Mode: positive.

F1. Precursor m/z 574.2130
strong (>30%): 165.054 [C9H9O3+] 182.081 [C9H12NO3+]
medium (5-30%): 136.076 [C8H10NO+] 177.054 [C10H9O3+] 195.065 [C10H11O4+]
-> Tentative composition C25H36NO14+. (p = 0.78). Eluted at 134 s.

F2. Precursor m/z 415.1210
strong (>30%): 415.120 [C16H24NaO11+ precursor]
medium (5-30%): 217.047 [C10H10NaO4+] 235.057 [C10H12NaO5+]
weak (<5%): 120.989 [C4H2NaO3+] 185.042 [C6H10NaO5+] 203.052 [C6H12NaO6+] 253.068 [C10H14NaO6+] 397.109 [C16H22NaO10+ (loss of H2O)]
-> Ion C16H24NaO11+, likely [M+Na]+ of C16H24O11; structure open. (p = 0.96). Eluted at 134 s.
Ranked candidates for C16H24O11 [M+Na]+: CC1(O)CCC2(O)C(C(=O)O)=COC(OC3OC(CO)C(O)C(O)C3O)C12 (0.14); Shanzhiside, CC1(O)CC(O)C2C(C(=O)O)=COC(OC3OC(CO)C(O)C(O)C3O)C21 (0.04); something else (0.82)

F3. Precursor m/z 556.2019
strong (>30%): 165.054 [C9H9O3+] 182.081 [C9H12NO3+]
medium (5-30%): 106.012 136.076 [C8H10NO+] 145.873 159.044 [C10H7O2+] 175.081 175.867 177.054 [C10H9O3+] 195.065 [C10H11O4+] 479.811
-> Ion C25H34NO13+, likely [M+H]+ of C25H33NO13; structure open. (p = 0.91). Eluted at 135 s.

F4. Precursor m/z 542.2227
strong (>30%): 120.081 [C8H10N+] 166.086 [C9H12NO2+] 179.070 [C10H11O3+]
medium (5-30%): 119.049 [C8H7O+] 151.075 [C9H11O2+] 161.059 [C10H9O2+] 197.081 [C10H13O4+]
-> Tentative composition C25H36NO12+. (p = 0.80). Eluted at 151 s.

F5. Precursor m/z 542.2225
strong (>30%): 120.081 [C8H10N+] 166.086 [C9H12NO2+] 179.070 [C10H11O3+]
medium (5-30%): 119.049 [C8H7O+] 151.075 [C9H11O2+] 161.059 [C10H9O2+] 197.081 [C10H13O4+]
-> Tentative composition C25H36NO12+. (p = 0.80). Eluted at 153 s.

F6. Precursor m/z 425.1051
strong (>30%): 199.036 [C10H8NaO3+] 217.047 [C10H10NaO4+] 263.052 [C11H12NaO6+] 379.099 [C16H20NaO9+ (loss of CH2O2)] 425.104 [C17H22NaO11+ precursor]
medium (5-30%): 185.042 [C6H10NaO5+] 245.042 [C11H10NaO5+]
weak (<5%): 61.022 61.953 97.966 109.087 328.957 337.701
-> Ion C17H22NaO11+, likely [M+Na]+ of C17H22O11; structure open. (p = 0.99). Eluted at 198 s.
Ranked candidates for C17H22O11 [M+Na]+: O=COCC1=CCC2C(C(=O)O)=COC(OC3OC(CO)C(O)C(O)C3O)C12 (in silico) (0.12); something else (0.88)

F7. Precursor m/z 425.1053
strong (>30%): 199.036 [C10H8NaO3+] 217.047 [C10H10NaO4+] 245.042 [C11H10NaO5+] 263.052 [C11H12NaO6+] 425.105 [C17H22NaO11+ precursor]
medium (5-30%): 185.042 [C6H10NaO5+] 379.099 [C16H20NaO9+ (loss of CH2O2)]
weak (<5%): 203.052 [C6H12NaO6+]
-> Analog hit: Geniposide | COC(=O)C1=COC(OC2OC(CO)C(O)C(O)C2O)C2C(CO)=CCC12 | [M+Na]+ | delta +13.9793 | +O -H2. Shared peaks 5, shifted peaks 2. Formula C17H22O11, [M+Na]+. The formula is firmer than the structure. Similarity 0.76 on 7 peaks. Eluted at 198 s.

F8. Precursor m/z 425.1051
strong (>30%): 199.036 [C10H8NaO3+] 217.047 [C10H10NaO4+] 245.042 [C11H10NaO5+] 425.105 [C17H22NaO11+ precursor]
medium (5-30%): 185.042 [C6H10NaO5+] 263.052 [C11H12NaO6+] 379.099 [C16H20NaO9+ (loss of CH2O2)] 384.098
weak (<5%): 171.042 [C9H8NaO2+] 203.052 [C6H12NaO6+] 281.098 [C12H18NaO6+]
-> Composition C17H22NaO11+; not identified further. (p = 0.99). Eluted at 200 s.

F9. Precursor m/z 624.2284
strong (>30%): 154.086 [C8H12NO2+] 163.039 [C9H7O3+] 325.091 [C15H17O8+]
medium (5-30%): 85.029 [C4H5O2+] 97.029 [C5H5O2+] 136.076 [C8H10NO+] 160.076 [C10H10NO+] 178.086 [C10H12NO2+] 181.050 [C9H9O4+] 196.097 [C10H14NO3+] 220.096 264.123 [C14H18NO4+] 282.133 [C14H20NO5+] 300.143 [C14H22NO6+]
weak (<5%): 246.112 [C14H16NO3+] 262.107 [C14H16NO4+] 280.117 [C14H18NO5+] 307.080 [C15H15O7+]
-> Composition C29H38NO14+; not identified further. (p = 1.00). Eluted at 215 s.

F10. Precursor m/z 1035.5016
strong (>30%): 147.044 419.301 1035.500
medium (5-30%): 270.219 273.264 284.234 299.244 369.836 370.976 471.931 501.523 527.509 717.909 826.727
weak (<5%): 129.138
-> Unknown. Eluted at 216 s.

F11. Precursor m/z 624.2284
strong (>30%): 154.086 [C8H12NO2+] 163.039 [C9H7O3+] 325.091 [C15H17O8+]
medium (5-30%): 85.029 [C4H5O2+] 97.029 [C5H5O2+] 136.076 [C8H10NO+] 178.086 [C10H12NO2+] 181.049 [C9H9O4+] 196.097 [C10H14NO3+] 220.096 [C12H14NO3+] 280.117 [C14H18NO5+] 282.133 [C14H20NO5+] 300.144 [C14H22NO6+]
weak (<5%): 71.050 [C4H7O+] 160.076 [C10H10NO+] 264.122
-> Composition C29H38NO14+; not identified further. (p = 1.00). Eluted at 216 s.

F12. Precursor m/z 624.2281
strong (>30%): 154.086 [C8H12NO2+] 163.039 [C9H7O3+] 325.091 [C15H17O8+]
medium (5-30%): 85.029 [C4H5O2+] 97.029 [C5H5O2+] 160.075 [C10H10NO+] 178.086 [C10H12NO2+] 181.050 [C9H9O4+] 196.097 [C10H14NO3+] 220.097 [C12H14NO3+] 264.124 [C14H18NO4+] 280.117 [C14H18NO5+] 282.133 [C14H20NO5+] 300.143 [C14H22NO6+]
weak (<5%): 136.076 [C8H10NO+] 166.086 [C9H12NO2+] 246.111 [C14H16NO3+]
-> Composition C29H38NO14+; not identified further. (p = 1.00). Eluted at 217 s.

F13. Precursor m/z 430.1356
strong (>30%): 136.062 [C5H6N5+]
medium (5-30%): 163.038 [C9H7O3+] 226.171 268.106 295.077 430.136 [C19H20N5O7+ precursor]
weak (<5%): 165.055 [C9H9O3+] 239.740
-> Ion C19H20N5O7+, likely [M+H]+ of C19H19N5O7; structure open. Likely class: Purine nucleosides. (p = 0.99). Eluted at 217 s.
Ranked candidates for C19H19N5O7 [M+H]+: Nc1ncnc2c1ncn2C1OC(COC(=O)C=Cc2ccc(O)c(O)c2)C(O)C1O (in silico) (0.23); something else (0.77)

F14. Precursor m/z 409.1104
strong (>30%): 409.109 [C17H22NaO10+ precursor]
medium (5-30%): 185.041 [C6H10NaO5+] 247.058 [C11H12NaO5+]
weak (<5%): 66.906 144.165 209.057 [C12H10NaO2+] 232.040 246.050 [C11H11NaO5+•] 365.271
-> Ion C17H22NaO10+, likely [M+Na]+ of C17H22O10; structure open. Likely class: Organooxygen compounds. (p = 0.93). Eluted at 218 s.
Ranked candidates for C17H22O10 [M+Na]+: Sinapic acid O-glucoside, COc1cc(C=CC(=O)O)cc(OC)c1OC1OC(CO)C(O)C(O)C1O (0.48); Sinapoylhexoside, COc1cc(C=CC(=O)OC2OC(CO)C(O)C(O)C2O)cc(OC)c1O (0.03); something else (0.49)

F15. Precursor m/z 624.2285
strong (>30%): 154.086 [C8H12NO2+] 163.039 [C9H7O3+] 325.091 [C15H17O8+]
medium (5-30%): 85.029 [C4H5O2+] 97.029 [C5H5O2+] 160.076 [C10H10NO+] 166.086 [C9H12NO2+] 178.086 [C10H12NO2+] 181.049 [C9H9O4+] 196.097 [C10H14NO3+] 220.096 [C12H14NO3+] 246.112 [C14H16NO3+] 264.123 [C14H18NO4+] 280.118 [C14H18NO5+] 282.133 [C14H20NO5+] 300.143 [C14H22NO6+]
weak (<5%): 136.076 [C8H10NO+] 202.086 [C12H12NO2+]
-> Ion C29H38NO14+, likely [M+H]+ of C29H37NO14; structure open. (p = 0.97). Eluted at 218 s.

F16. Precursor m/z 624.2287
strong (>30%): 154.086 [C8H12NO2+] 163.039 [C9H7O3+] 325.091 [C15H17O8+]
medium (5-30%): 71.050 [C4H7O+] 85.029 [C4H5O2+] 97.029 [C5H5O2+] 160.076 [C10H10NO+] 178.086 [C10H12NO2+] 181.049 [C9H9O4+] 196.097 [C10H14NO3+] 220.096 [C12H14NO3+] 264.123 [C14H18NO4+] 282.134 [C14H20NO5+] 300.143 [C14H22NO6+] 336.181 [C18H26NO5+] 380.173
weak (<5%): 136.076 [C8H10NO+] 307.080
-> Ion C29H38NO14+, likely [M+H]+ of C29H37NO14; structure open. (p = 0.96). Eluted at 219 s.

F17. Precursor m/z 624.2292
strong (>30%): 154.086 [C8H12NO2+] 163.039 [C9H7O3+] 325.091 [C15H17O8+] 336.182
medium (5-30%): 85.029 [C4H5O2+] 121.892 129.878 136.075 [C8H10NO+] 159.045 [C10H7O2+] 160.075 [C10H10NO+] 163.964 178.086 [C10H12NO2+] 196.096 [C10H14NO3+] 220.097 [C12H14NO3+] 262.105 282.134 [C14H20NO5+] 300.146 380.171 [C19H26NO7+]
-> Ion C29H38NO14+, likely [M+H]+ of C29H37NO14; structure open. (p = 0.95). Eluted at 220 s.

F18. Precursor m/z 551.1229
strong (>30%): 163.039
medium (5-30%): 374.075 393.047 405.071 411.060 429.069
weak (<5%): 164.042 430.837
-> Unknown. Eluted at 224 s.

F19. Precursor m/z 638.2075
strong (>30%): 163.039 [C9H7O3+] 168.065 [C8H10NO3+]
medium (5-30%): 71.050 [C4H7O+] 85.029 [C4H5O2+] 129.055 [C6H9O3+] 325.091 [C15H17O8+] 492.150 [C23H26NO11+]
weak (<5%): 150.055 [C8H8NO2+]
-> Composition C29H36NO15+; not identified further. (p = 0.99). Eluted at 226 s.

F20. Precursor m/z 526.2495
strong (>30%): 121.101 [C9H13+] 149.096 [C10H13O+] 167.107 [C10H15O2+] 311.148
medium (5-30%): 57.034 [C3H5O+] 69.034 [C4H5O+] 75.045 [C3H7O2+] 85.029 [C4H5O2+] 93.070 [C7H9+] 97.029 [C5H5O2+] 107.086 [C8H11+] 127.040 [C6H7O3+] 139.111 [C9H15O+] 145.049 [C6H9O4+] 171.893 278.139 [C15H20NO4+] 293.137 329.159 [C16H25O7+]
-> Ion C22H40NO13+, likely [M+NH4]+ of C22H36O13; structure open. (p = 0.98). Eluted at 226 s.

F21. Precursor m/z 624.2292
strong (>30%): 154.086 [C8H12NO2+] 163.039 [C9H7O3+]
medium (5-30%): 85.029 [C4H5O2+] 93.010 111.957 160.076 [C10H10NO+] 178.087 179.157 196.096 [C10H14NO3+] 249.149 [C15H21O3+] 282.133 [C14H20NO5+] 300.144 [C14H22NO6+] 325.092 [C15H17O8+] 343.773 478.170 [C23H28NO10+] 517.439
-> Ion C29H38NO14+, likely [M+H]+ of C29H37NO14; structure open. (p = 0.95). Eluted at 227 s.

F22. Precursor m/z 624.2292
strong (>30%): 154.086 [C8H12NO2+] 163.039 [C9H7O3+] 336.180 [C18H26NO5+]
medium (5-30%): 85.029 [C4H5O2+] 159.044 [C10H7O2+] 160.076 [C10H10NO+] 178.086 [C10H12NO2+] 196.098 [C10H14NO3+] 220.097 [C12H14NO3+] 264.122 [C14H18NO4+] 282.133 [C14H20NO5+] 297.223 300.145 [C14H22NO6+] 325.091 [C15H17O8+] 373.710 461.903
-> Ion C29H38NO14+, likely [M+H]+ of C29H37NO14; structure open. (p = 0.95). Eluted at 229 s.

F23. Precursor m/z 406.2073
strong (>30%): 209.117 [C12H17O3+] 227.127 [C12H19O4+]
medium (5-30%): 85.065 [C5H9O+] 167.106 [C10H15O2+] 191.106 [C12H15O2+]
weak (<5%): 149.096 [C10H13O+] 365.120
-> Neutral formula C18H28O9 ([M+NH4]+); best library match 12:4+3O fatty acyl hexoside, SMILES O=C(O)CC1CCC(=O)C1CC=CCCOC1OC(CO)C(O)C(O)C1O. Regioisomers cannot be ruled out by MS2. Eluted at 229 s.

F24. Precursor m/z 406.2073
strong (>30%): 85.065 [C5H9O+] 191.106 [C12H15O2+] 209.117 [C12H17O3+] 227.128 [C12H19O4+]
medium (5-30%): 85.029 [C4H5O2+] 131.085 [C10H11+] 149.096 [C10H13O+] 167.107 [C10H15O2+] 209.153
weak (<5%): 163.112 [C11H15O+]
-> 12:4+3O fatty acyl hexoside, C18H28O9, [M+NH4]+, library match (level 2). SMILES O=C(O)CC1CCC(=O)C1CC=CCCOC1OC(CO)C(O)C(O)C1O Regioisomers cannot be ruled out by MS2. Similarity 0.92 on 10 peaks. Eluted at 230 s.

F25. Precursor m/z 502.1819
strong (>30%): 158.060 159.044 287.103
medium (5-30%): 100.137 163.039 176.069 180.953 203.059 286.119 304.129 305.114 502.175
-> No annotation. Eluted at 235 s.

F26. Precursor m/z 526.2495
strong (>30%): 121.101 [C9H13+] 167.106 [C10H15O2+] 311.148
medium (5-30%): 82.870 93.070 [C7H9+] 107.086 [C8H11+] 119.086 [C9H11+] 127.039 [C6H7O3+] 149.096 [C10H13O+] 283.153 [C15H23O5+] 293.139 337.676
weak (<5%): 97.029 [C5H5O2+] 99.045 [C5H7O2+] 275.206
-> Ion C22H40NO13+, likely [M+NH4]+ of C22H36O13; structure open. (p = 0.97). Eluted at 236 s.

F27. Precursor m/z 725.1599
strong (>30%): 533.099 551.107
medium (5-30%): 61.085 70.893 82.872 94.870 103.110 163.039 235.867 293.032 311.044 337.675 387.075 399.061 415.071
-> No annotation. Eluted at 239 s.

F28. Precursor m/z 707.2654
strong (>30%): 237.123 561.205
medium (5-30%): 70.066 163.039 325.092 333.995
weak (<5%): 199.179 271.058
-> Unassigned. Eluted at 241 s.

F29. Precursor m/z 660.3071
strong (>30%): 93.070 [C7H9+] 97.029 [C5H5O2+] 127.039 [C6H7O3+] 133.049 [C5H9O4+] 135.117 [C10H15+] 145.049 [C6H9O4+] 163.060 [C6H11O5+] 179.055 [C6H11O6+] 259.081 [C11H15O7+] 295.102 [C11H19O9+]
medium (5-30%): 95.086 [C7H11+] 107.086 [C8H11+] 115.039 [C5H7O3+] 163.040 [C9H7O3+] 223.061 [C11H11O5+] 241.070 [C11H13O6+] 277.091 325.114 [C12H21O10+]
-> Ion C27H50NO17+, likely [M+NH4]+ of C27H46O17; structure open. (p = 0.96). Eluted at 241 s.

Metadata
Source: Rotheca myricoides
Acquired on: Orbitrap Fusion
Sample: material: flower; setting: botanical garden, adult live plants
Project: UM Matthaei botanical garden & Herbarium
